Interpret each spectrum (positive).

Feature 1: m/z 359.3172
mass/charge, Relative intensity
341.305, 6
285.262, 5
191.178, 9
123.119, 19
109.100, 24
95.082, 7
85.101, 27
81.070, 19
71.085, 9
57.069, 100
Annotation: Lipid MG 18:0 (C21H42O4, [M+H]+); chains and positions are not fixed. Observed at 29.6 min.
Assigned peaks: 57.069 C4H9+ | 71.085 C5H11+ | 81.070 C6H9+ | 85.101 C6H13+ | 109.100 C8H13+ | 191.178 C14H23+ | 341.305 C21H41O3+ (H2O lost)

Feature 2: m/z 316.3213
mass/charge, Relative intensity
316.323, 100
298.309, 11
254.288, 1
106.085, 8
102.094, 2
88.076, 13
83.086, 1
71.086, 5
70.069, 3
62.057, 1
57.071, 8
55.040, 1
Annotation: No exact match. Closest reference: Lauryldiethanolamine, CCCCCCCCCCCCN(CCO)CCO ([M+H]+ 274.2741), shifted by +42.0470 (+C3H6). Formula C19H41NO2, [M+H]+. Likely change: C3H6 more (longer chain). The link is tentative. Observed at 27.0 min.
Assigned peaks: 57.071 C4H9+ | 71.086 C5H11+ | 88.076 C4H10NO+ | 106.085 C4H12NO2+ | 298.309 C19H40NO+ (H2O lost) | 316.323 precursor

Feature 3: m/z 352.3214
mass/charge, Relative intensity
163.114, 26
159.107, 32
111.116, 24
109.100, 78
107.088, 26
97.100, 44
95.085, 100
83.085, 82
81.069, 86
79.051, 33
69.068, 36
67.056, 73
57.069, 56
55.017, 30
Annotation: Composition C22H42NO2+; not identified further. Observed at 28.5 min.
Assigned peaks: 55.017 C3H3O+ | 57.069 C4H9+ | 81.069 C6H9+ | 83.085 C6H11+ | 95.085 C7H11+ | 97.100 C7H13+ | 109.100 C8H13+ | 111.116 C8H15+

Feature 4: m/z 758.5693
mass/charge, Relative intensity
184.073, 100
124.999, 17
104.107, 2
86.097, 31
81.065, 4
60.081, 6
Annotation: PC 34:2, C42H80NO8P, [M+H]+; phosphatidylcholine by its class-specific fragments. Only the total of carbons and double bonds is known. Observed at 28.0 min.
Assigned peaks: 60.081 C3H10N+ | 86.097 C5H12N+ | 124.999 C2H6O4P+ | 184.073 C5H15NO4P+

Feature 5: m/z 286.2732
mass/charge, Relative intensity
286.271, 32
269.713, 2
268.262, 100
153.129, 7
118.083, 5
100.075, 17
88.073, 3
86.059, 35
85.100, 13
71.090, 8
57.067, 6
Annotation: C17H36NO2+; most likely C17H35NO2 as [M+H]+. No structure assigned. Observed at 26.0 min.
Assigned peaks: 85.100 C6H13+ | 86.059 C4H8NO+ | 100.075 C5H10NO+ | 268.262 C17H34NO+ (H2O lost) | 286.271 precursor

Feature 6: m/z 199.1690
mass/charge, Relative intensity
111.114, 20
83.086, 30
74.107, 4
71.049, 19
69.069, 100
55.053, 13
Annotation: Composition C12H23O2+; not identified further. Observed at 27.8 min.
Assigned peaks: 55.053 C4H7+ | 69.069 C5H9+ | 71.049 C4H7O+

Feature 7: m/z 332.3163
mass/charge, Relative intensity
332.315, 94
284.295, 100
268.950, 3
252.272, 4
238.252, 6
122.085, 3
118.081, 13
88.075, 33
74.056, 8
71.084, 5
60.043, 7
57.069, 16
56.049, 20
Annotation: Composition C19H42NO3+; not identified further. Class: Organonitrogen compounds. Observed at 27.0 min.
Assigned peaks: 56.049 C3H6N+ | 57.069 C4H9+ | 88.075 C4H10NO+ | 238.252 C16H32N+ (C3H10O3 lost) | 284.295 C18H38NO+ (CH4O2 lost) | 332.315 precursor
Ranked candidates for C19H42NO3 [M]+: CCCCCCCCCCCCCCC[N+](O)(CCO)CCO (in silico): 0.14 | none of these: 0.86

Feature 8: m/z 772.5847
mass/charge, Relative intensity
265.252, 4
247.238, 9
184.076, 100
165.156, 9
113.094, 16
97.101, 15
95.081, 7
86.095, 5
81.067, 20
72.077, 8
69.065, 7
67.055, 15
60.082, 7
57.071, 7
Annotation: C43H83NO8P+; most likely C43H82NO8P as [M+H]+. No structure assigned. Class: Glycerophospholipids. Observed at 28.4 min.
Assigned peaks: 57.071 C4H9+ | 60.082 C3H10N+ | 67.055 C5H7+ | 86.095 C5H12N+ | 97.101 C7H13+ | 184.076 C12H10NO+ | 265.252 C18H33O+

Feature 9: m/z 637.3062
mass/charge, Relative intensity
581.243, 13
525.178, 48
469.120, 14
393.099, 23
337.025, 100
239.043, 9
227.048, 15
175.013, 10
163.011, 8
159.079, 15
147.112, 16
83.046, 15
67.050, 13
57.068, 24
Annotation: Not annotated. Observed at 28.5 min.

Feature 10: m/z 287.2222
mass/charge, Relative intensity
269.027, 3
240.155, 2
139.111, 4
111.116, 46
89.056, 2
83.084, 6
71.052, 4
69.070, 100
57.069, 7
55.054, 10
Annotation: Neutral formula C16H30O4 ([M+H]+); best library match 2,2,4-Trimethyl-1,3-pentadienol diisobutyrate, SMILES CC(C)C(=O)OCC(C)(C)C(OC(=O)C(C)C)C(C)C. Observed at 27.8 min.
Assigned peaks: 55.054 C4H7+ | 69.070 C5H9+ | 111.116 C8H15+

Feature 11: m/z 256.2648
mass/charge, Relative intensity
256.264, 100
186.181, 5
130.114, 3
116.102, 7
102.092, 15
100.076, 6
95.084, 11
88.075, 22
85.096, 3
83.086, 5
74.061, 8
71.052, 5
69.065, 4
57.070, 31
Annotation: Composition C16H34NO+; not identified further. Possibly formed in the source. Observed at 28.9 min.
Assigned peaks: 57.070 C4H9+ | 74.061 C3H8NO+ | 83.086 C6H11+ | 88.075 C4H10NO+ | 100.076 C5H10NO+ | 102.092 C5H12NO+ | 256.264 precursor

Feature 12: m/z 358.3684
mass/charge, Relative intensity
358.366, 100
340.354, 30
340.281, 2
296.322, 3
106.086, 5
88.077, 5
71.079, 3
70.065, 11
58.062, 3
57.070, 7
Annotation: Composition C22H48NO2+; not identified further. Observed at 29.2 min.
Assigned peaks: 57.070 C4H9+ | 340.354 C22H46NO+ (H2O lost) | 358.366 precursor

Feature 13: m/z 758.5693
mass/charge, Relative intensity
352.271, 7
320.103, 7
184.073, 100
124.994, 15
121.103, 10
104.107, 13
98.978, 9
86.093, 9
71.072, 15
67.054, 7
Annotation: [M+H]+ of PC 34:2, C42H80NO8P (rule-based lipid annotation). Sum composition; the individual chains are not resolved. Observed at 26.9 min.
Assigned peaks: 67.054 C5H7+ | 104.107 C5H14NO+ | 184.073 C5H15NO4P+

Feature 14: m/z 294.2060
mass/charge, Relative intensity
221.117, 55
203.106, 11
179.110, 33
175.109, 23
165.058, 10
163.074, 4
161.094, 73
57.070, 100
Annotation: Ion formula probably C17H28NO3+. Another ion of the same compound would help confirm this. Observed at 26.8 min.
Assigned peaks: 57.070 C4H9+ | 163.074 C10H11O2+ | 221.117 C13H17O3+ (C4H11N lost)

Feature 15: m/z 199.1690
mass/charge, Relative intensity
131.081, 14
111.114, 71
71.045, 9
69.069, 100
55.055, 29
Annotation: Composition C12H23O2+; not identified further. Observed at 25.3 min.
Assigned peaks: 55.055 C4H7+ | 69.069 C5H9+

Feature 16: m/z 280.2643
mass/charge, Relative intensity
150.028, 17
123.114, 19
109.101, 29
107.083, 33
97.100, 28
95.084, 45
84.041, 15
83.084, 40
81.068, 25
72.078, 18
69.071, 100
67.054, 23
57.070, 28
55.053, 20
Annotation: Composition C18H34NO+; not identified further. Class: Fatty Acyls. Observed at 28.2 min.
Assigned peaks: 55.053 C4H7+ | 57.070 C4H9+ | 67.054 C5H7+ | 69.071 C5H9+ | 81.068 C6H9+ | 83.084 C6H11+ | 95.084 C7H11+ | 97.100 C7H13+ | 109.101 C8H13+

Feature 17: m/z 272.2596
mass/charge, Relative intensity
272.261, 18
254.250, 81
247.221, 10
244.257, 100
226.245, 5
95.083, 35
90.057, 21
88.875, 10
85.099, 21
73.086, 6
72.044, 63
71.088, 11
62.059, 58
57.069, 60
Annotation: Level 3: NAE 14:0 | C16H33NO2 | [M+H]+. The spectrum gives chain length, not branching or attachment site. Observed at 27.6 min.
Assigned peaks: 57.069 C4H9+ | 62.059 C2H8NO+ | 72.044 C3H6NO+

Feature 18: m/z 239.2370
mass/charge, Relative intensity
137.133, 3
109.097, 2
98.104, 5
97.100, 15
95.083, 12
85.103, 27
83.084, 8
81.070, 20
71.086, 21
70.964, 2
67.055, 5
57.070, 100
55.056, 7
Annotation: Composition C16H31O+; not identified further. Class: Fatty Acyls. Observed at 28.5 min.
Assigned peaks: 57.070 C4H9+ | 67.055 C5H7+ | 71.086 C5H11+ | 81.070 C6H9+ | 97.100 C7H13+

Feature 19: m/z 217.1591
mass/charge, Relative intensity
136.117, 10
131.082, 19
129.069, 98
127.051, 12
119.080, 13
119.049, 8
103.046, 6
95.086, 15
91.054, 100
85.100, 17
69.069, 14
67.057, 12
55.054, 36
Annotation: Composition C15H21O+; not identified further. Observed at 27.5 min.
Assigned peaks: 55.054 C4H7+ | 69.069 C5H9+ | 85.100 C6H13+ | 91.054 C7H7+ | 95.086 C7H11+ | 119.049 C8H7O+ (C7H14 lost) | 129.069 C10H9+ (C5H12O lost)

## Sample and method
Species: Vibrio cholerae
Instrument: 6530A Q-TOF LC/MS
Sample: strain: O1 El Tor A1552 smooth variant; medium: Lysogeny Broth
Study: Vibrio cholerae in planktonic and biofilm growth modes exposed to Ag nanoparticles
